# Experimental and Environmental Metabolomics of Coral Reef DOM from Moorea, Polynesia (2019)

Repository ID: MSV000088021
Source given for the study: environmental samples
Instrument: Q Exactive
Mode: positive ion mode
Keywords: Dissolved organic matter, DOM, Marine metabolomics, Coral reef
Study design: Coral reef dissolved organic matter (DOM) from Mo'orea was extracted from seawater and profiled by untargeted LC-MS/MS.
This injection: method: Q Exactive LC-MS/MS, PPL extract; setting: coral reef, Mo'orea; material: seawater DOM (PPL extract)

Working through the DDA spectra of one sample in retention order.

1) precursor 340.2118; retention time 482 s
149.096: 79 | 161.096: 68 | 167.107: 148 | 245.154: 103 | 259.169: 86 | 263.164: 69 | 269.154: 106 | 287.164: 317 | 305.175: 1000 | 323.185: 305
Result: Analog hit: Isolactarorufin | CC1(C)CC2C(C1)C(C)(O)C13CC1(COC3=O)C2O | [M+NH4]+ | delta +56.0262 | +C3H4O. Ion C18H30NO5+, neutral C18H26O5. Treat the relationship as a lead only.
Annotated peaks: 161.096: C11H13O+ | 245.154: C16H21O2+ (loss of C2H9NO3) | 259.169: C17H23O2+ (loss of CH7NO3) | 269.154: C18H21O2+ (loss of H9NO3) | 287.164: C18H23O3+ (loss of 2 H2O + NH3) | 305.175: C18H25O4+ (loss of H2O + NH3) | 323.185: C18H27O5+ (loss of NH3)

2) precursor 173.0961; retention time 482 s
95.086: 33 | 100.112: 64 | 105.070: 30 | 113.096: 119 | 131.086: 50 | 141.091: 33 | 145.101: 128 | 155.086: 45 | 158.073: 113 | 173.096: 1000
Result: The ion is C12H13O+.
Annotated peaks: 105.070: C8H9+ (loss of C4H4O) | 131.086: C10H11+ (loss of C2H2O) | 145.101: C11H13+ (loss of CO) | 155.086: C12H11+ (loss of H2O) | 158.073: C11H10O+• | 173.096: C12H13O+ precursor

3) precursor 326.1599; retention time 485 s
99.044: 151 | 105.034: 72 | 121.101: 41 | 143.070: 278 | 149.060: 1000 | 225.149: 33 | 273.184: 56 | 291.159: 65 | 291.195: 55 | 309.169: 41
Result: Ion C16H24NO6+, likely [M+NH4]+ of C16H20O6; structure open. Likely class: Benzene and substituted derivatives.
Chance of each structure for C16H20O6 [M+NH4]+: CC(=O)CCC(=O)OCCOCCOC(=O)c1ccccc1 (in silico): 20% | not listed: 80%
Annotated peaks: 99.044: C5H7O2+ | 105.034: C7H5O+ | 143.070: C7H11O3+ | 149.060: C9H9O2+

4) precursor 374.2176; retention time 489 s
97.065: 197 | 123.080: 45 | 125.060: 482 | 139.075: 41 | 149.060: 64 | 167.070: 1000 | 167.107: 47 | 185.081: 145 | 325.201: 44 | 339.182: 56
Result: Ion C18H32NO7+, likely [M+NH4]+ of C18H28O7; structure open.
Annotated peaks: 97.065: C6H9O+ | 149.060: C9H9O2+ | 167.070: C9H11O3+ | 167.107: C10H15O2+ | 185.081: C9H13O4+

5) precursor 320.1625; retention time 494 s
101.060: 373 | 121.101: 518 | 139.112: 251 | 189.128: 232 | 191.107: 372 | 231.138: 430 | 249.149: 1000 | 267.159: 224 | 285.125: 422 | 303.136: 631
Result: The ion is C15H27ClNO4+.
Annotated peaks: 101.060: C5H9O2+ | 139.112: C9H15O+ | 189.128: C13H17O+ | 191.107: C12H15O2+ | 285.125: C15H22ClO3+ (loss of H2O + NH3) | 303.136: C15H24ClO4+ (loss of NH3)

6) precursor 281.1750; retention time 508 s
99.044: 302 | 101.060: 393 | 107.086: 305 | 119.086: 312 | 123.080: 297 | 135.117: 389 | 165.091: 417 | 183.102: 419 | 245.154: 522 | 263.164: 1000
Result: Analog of 7-methylidene-10-oxo-4-propan-2-ylundec-5-enoic acid (C=C(C=CC(CCC(=O)O)C(C)C)CCC(C)=O); mass difference +27.9949, +CO. Ion C16H25O4+, neutral C16H24O4. Treat the relationship as a lead only.
Annotated peaks: 99.044: C5H7O2+ | 101.060: C5H9O2+ | 107.086: C8H11+ | 119.086: C9H11+ | 135.117: C10H15+ | 245.154: C16H21O2+ (loss of 2 H2O) | 263.164: C16H23O3+ (loss of H2O)

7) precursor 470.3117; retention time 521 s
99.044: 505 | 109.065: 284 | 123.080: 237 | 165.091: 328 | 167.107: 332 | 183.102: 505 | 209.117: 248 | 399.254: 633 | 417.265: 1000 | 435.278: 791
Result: Ion C25H44NO7+, likely [M+NH4]+ of C25H40O7; structure open.
Annotated peaks: 99.044: C5H7O2+ | 109.065: C7H9O+ | 167.107: C10H15O2+ | 183.102: C10H15O3+ | 209.117: C12H17O3+ | 399.254: C25H35O4+ (loss of H9NO3) | 417.265: C25H37O5+ (loss of 2 H2O + NH3)

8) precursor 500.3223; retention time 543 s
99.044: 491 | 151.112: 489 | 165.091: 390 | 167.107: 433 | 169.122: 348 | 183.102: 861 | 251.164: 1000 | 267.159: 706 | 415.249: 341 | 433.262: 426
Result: Ion C26H46NO8+, likely [M+NH4]+ of C26H42O8; structure open.
Annotated peaks: 99.044: C5H7O2+ | 151.112: C10H15O+ | 167.107: C10H15O2+ | 169.122: C10H17O2+ | 183.102: C10H15O3+ | 251.164: C15H23O3+ | 267.159: C15H23O4+ | 415.249: C25H35O5+ (loss of CH11NO3)

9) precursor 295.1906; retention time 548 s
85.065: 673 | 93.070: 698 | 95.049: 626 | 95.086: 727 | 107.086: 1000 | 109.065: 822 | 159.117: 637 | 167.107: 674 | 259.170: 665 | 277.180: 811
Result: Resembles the [M+H-H2O]+ spectrum of FA 18:3;O2 (m/z 293.2111); the precursor differs by +O -CH2. Ion formula C17H27O4+. The scaffold is a hypothesis.
Annotated peaks: 85.065: C5H9O+ | 93.070: C7H9+ | 95.049: C6H7O+ | 95.086: C7H11+ | 107.086: C8H11+ | 109.065: C7H9O+ | 159.117: C12H15+ | 277.180: C17H25O3+ (loss of H2O)

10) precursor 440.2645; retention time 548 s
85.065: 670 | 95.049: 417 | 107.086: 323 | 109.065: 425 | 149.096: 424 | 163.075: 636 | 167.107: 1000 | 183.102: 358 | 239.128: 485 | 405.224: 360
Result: Ion C23H38NO7+, likely [M+NH4]+ of C23H34O7; structure open.
Annotated peaks: 85.065: C5H9O+ | 95.049: C6H7O+ | 107.086: C8H11+ | 109.065: C7H9O+ | 163.075: C10H11O2+ | 167.107: C10H15O2+ | 183.102: C10H15O3+ | 239.128: C13H19O4+

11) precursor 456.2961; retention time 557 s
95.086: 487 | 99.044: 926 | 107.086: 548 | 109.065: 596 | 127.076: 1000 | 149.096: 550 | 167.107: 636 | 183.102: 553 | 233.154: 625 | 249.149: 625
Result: Ion C24H42NO7+, likely [M+NH4]+ of C24H38O7; structure open.
Annotated peaks: 95.086: C7H11+ | 99.044: C5H7O2+ | 107.086: C8H11+ | 109.065: C7H9O+ | 127.076: C7H11O2+ | 167.107: C10H15O2+ | 183.102: C10H15O3+ | 233.154: C15H21O2+ | 249.149: C15H21O3+

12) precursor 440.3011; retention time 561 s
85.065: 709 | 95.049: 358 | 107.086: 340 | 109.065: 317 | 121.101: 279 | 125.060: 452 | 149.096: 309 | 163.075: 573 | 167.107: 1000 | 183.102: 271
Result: The ion is C24H42NO6+.
Annotated peaks: 85.065: C5H9O+ | 95.049: C6H7O+ | 107.086: C8H11+ | 109.065: C7H9O+ | 163.075: C10H11O2+ | 167.107: C10H15O2+ | 183.102: C10H15O3+

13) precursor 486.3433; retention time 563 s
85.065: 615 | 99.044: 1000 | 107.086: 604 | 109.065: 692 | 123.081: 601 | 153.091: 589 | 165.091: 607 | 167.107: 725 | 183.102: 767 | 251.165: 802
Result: The ion is C26H48NO7+.
Annotated peaks: 85.065: C5H9O+ | 99.044: C5H7O2+ | 107.086: C8H11+ | 109.065: C7H9O+ | 167.107: C10H15O2+ | 183.102: C10H15O3+ | 251.165: C15H23O3+

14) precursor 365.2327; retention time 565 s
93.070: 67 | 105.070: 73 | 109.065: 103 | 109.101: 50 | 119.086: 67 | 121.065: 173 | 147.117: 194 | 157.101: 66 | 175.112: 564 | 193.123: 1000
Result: The ion is C21H33O5+.
Annotated peaks: 93.070: C7H9+ | 105.070: C8H9+ | 109.065: C7H9O+ | 109.101: C8H13+ | 119.086: C9H11+ | 121.065: C8H9O+ | 147.117: C11H15+ | 157.101: C12H13+ | 175.112: C12H15O+ | 193.123: C12H17O2+

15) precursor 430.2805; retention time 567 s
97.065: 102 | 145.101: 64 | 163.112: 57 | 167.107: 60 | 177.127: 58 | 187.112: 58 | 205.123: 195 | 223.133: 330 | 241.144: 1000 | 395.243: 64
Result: Ion C22H40NO7+, likely [M+NH4]+ of C22H36O7; structure open.
Annotated peaks: 97.065: C6H9O+ | 145.101: C11H13+ | 163.112: C11H15O+ | 167.107: C10H15O2+ | 177.127: C12H17O+ | 187.112: C13H15O+ | 205.123: C13H17O2+ | 223.133: C13H19O3+ | 241.144: C13H21O4+ | 395.243: C22H35O6+ (loss of H2O + NH3)

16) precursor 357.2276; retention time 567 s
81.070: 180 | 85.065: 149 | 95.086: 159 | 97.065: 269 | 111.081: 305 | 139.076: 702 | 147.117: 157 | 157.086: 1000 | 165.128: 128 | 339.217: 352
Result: Ion C19H33O6+, likely [M+H]+ of C19H32O6; structure open.
Annotated peaks: 81.070: C6H9+ | 85.065: C5H9O+ | 95.086: C7H11+ | 97.065: C6H9O+ | 111.081: C7H11O+ | 147.117: C11H15+ | 157.086: C8H13O3+ | 165.128: C11H17O+ | 339.217: C19H31O5+ (loss of H2O)

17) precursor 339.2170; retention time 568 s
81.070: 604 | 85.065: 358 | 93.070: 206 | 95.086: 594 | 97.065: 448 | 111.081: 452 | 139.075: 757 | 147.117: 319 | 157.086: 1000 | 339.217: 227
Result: The ion is C19H31O5+. May be an in-source fragment of 16.
Annotated peaks: 81.070: C6H9+ | 85.065: C5H9O+ | 93.070: C7H9+ | 95.086: C7H11+ | 97.065: C6H9O+ | 111.081: C7H11O+ | 147.117: C11H15+ | 157.086: C8H13O3+ | 339.217: C19H31O5+ precursor

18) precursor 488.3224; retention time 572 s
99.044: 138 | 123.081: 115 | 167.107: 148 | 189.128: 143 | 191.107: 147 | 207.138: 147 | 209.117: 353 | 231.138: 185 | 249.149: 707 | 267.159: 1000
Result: Ion C25H46NO8+, likely [M+NH4]+ of C25H42O8; structure open.
Annotated peaks: 99.044: C5H7O2+ | 167.107: C10H15O2+ | 189.128: C13H17O+ | 191.107: C12H15O2+ | 207.138: C13H19O2+ | 209.117: C12H17O3+ | 231.138: C15H19O2+ | 249.149: C15H21O3+ | 267.159: C15H23O4+

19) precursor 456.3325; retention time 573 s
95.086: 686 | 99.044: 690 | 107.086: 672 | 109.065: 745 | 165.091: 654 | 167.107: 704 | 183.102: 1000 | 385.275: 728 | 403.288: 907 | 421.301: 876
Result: The ion is C25H46NO6+.
Annotated peaks: 95.086: C7H11+ | 99.044: C5H7O2+ | 107.086: C8H11+ | 109.065: C7H9O+ | 167.107: C10H15O2+ | 183.102: C10H15O3+ | 385.275: C25H37O3+ (loss of H9NO3)

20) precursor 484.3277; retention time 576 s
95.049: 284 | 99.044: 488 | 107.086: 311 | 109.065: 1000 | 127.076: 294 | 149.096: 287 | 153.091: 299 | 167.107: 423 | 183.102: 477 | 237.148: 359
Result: Ion C26H46NO7+, likely [M+NH4]+ of C26H42O7; structure open.
Annotated peaks: 95.049: C6H7O+ | 99.044: C5H7O2+ | 107.086: C8H11+ | 109.065: C7H9O+ | 127.076: C7H11O2+ | 167.107: C10H15O2+ | 183.102: C10H15O3+ | 237.148: C14H21O3+

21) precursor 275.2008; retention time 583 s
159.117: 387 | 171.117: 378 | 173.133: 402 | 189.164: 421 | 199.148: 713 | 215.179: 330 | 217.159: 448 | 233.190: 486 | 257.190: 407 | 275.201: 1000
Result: The ion is C18H27O2+.
Annotated peaks: 159.117: C12H15+ | 171.117: C13H15+ | 173.133: C13H17+ | 189.164: C14H21+ (loss of C4H6O2) | 199.148: C15H19+ (loss of C3H8O2) | 215.179: C16H23+ (loss of C2H4O2) | 217.159: C15H21O+ (loss of C3H6O) | 233.190: C16H25O+ (loss of C2H2O) | 257.190: C18H25O+ (loss of H2O) | 275.201: C18H27O2+ precursor

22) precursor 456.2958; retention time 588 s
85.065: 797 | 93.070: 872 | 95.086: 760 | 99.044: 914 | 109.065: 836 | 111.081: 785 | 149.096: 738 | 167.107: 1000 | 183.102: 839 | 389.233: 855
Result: Ion C24H42NO7+, likely [M+NH4]+ of C24H38O7; structure open.
Annotated peaks: 85.065: C5H9O+ | 93.070: C7H9+ | 95.086: C7H11+ | 99.044: C5H7O2+ | 109.065: C7H9O+ | 111.081: C7H11O+ | 167.107: C10H15O2+ | 183.102: C10H15O3+ | 389.233: C23H33O5+ (loss of CH9NO2)

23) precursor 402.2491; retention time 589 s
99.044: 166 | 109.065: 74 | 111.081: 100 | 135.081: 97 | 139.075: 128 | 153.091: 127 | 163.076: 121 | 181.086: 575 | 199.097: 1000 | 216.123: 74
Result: Ion formula probably C20H36NO7+.
Annotated peaks: 99.044: C5H7O2+ | 109.065: C7H9O+ | 111.081: C7H11O+ | 163.076: C10H11O2+ | 181.086: C10H13O3+ | 199.097: C10H15O4+ | 216.123: C10H18NO4+

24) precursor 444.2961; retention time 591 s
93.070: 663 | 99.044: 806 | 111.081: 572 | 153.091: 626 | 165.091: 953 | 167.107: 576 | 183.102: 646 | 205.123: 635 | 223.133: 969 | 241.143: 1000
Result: Ion C23H42NO7+, likely [M+NH4]+ of C23H38O7; structure open.
Annotated peaks: 93.070: C7H9+ | 99.044: C5H7O2+ | 111.081: C7H11O+ | 167.107: C10H15O2+ | 183.102: C10H15O3+ | 205.123: C13H17O2+ | 223.133: C13H19O3+ | 241.143: C13H21O4+

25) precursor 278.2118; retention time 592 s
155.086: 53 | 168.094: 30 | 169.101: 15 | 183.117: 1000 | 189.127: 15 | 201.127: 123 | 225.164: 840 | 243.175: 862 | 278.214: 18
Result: Ion C17H28NO2+, likely [M+NH4]+ of C17H24O2; structure open.
Annotated peaks: 183.117: C14H15+ (loss of C3H13NO2) | 201.127: C14H17O+ (loss of C3H11NO) | 225.164: C17H21+ (loss of 2 H2O + NH3) | 243.175: C17H23O+ (loss of H2O + NH3) | 278.214: C17H28NO2+ precursor

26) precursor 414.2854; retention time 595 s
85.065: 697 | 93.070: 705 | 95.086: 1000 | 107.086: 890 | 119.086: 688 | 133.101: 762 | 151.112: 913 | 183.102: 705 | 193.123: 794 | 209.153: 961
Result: The ion is C22H40NO6+.
Annotated peaks: 85.065: C5H9O+ | 93.070: C7H9+ | 95.086: C7H11+ | 107.086: C8H11+ | 119.086: C9H11+ | 151.112: C10H15O+ | 183.102: C10H15O3+ | 193.123: C12H17O2+ | 209.153: C13H21O2+

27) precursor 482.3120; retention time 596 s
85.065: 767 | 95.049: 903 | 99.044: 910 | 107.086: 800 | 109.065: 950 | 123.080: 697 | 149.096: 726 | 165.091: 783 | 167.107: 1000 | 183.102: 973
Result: Ion C26H44NO7+, likely [M+NH4]+ of C26H40O7; structure open.
Annotated peaks: 85.065: C5H9O+ | 95.049: C6H7O+ | 99.044: C5H7O2+ | 107.086: C8H11+ | 109.065: C7H9O+ | 167.107: C10H15O2+ | 183.102: C10H15O3+

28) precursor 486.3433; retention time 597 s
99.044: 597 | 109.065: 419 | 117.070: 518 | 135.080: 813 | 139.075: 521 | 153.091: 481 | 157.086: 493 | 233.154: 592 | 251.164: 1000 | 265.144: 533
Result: Ion C26H48NO7+, likely [M+NH4]+ of C26H44O7; structure open.
Annotated peaks: 99.044: C5H7O2+ | 109.065: C7H9O+ | 117.070: C9H9+ | 157.086: C8H13O3+ | 233.154: C15H21O2+ | 251.164: C15H23O3+ | 265.144: C15H21O4+

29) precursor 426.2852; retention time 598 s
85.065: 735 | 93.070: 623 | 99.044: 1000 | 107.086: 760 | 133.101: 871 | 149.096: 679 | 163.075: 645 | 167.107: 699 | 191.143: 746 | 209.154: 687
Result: The ion is C23H40NO6+.
Annotated peaks: 85.065: C5H9O+ | 93.070: C7H9+ | 99.044: C5H7O2+ | 107.086: C8H11+ | 163.075: C10H11O2+ | 167.107: C10H15O2+ | 191.143: C13H19O+ | 209.154: C13H21O2+

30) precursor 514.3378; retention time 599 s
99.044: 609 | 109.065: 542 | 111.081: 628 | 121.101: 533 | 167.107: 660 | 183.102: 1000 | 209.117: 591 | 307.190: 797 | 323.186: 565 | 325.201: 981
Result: Ion C27H48NO8+, likely [M+NH4]+ of C27H44O8; structure open.
Annotated peaks: 99.044: C5H7O2+ | 109.065: C7H9O+ | 111.081: C7H11O+ | 167.107: C10H15O2+ | 183.102: C10H15O3+ | 209.117: C12H17O3+ | 307.190: C18H27O4+ | 323.186: C18H27O5+ | 325.201: C18H29O5+
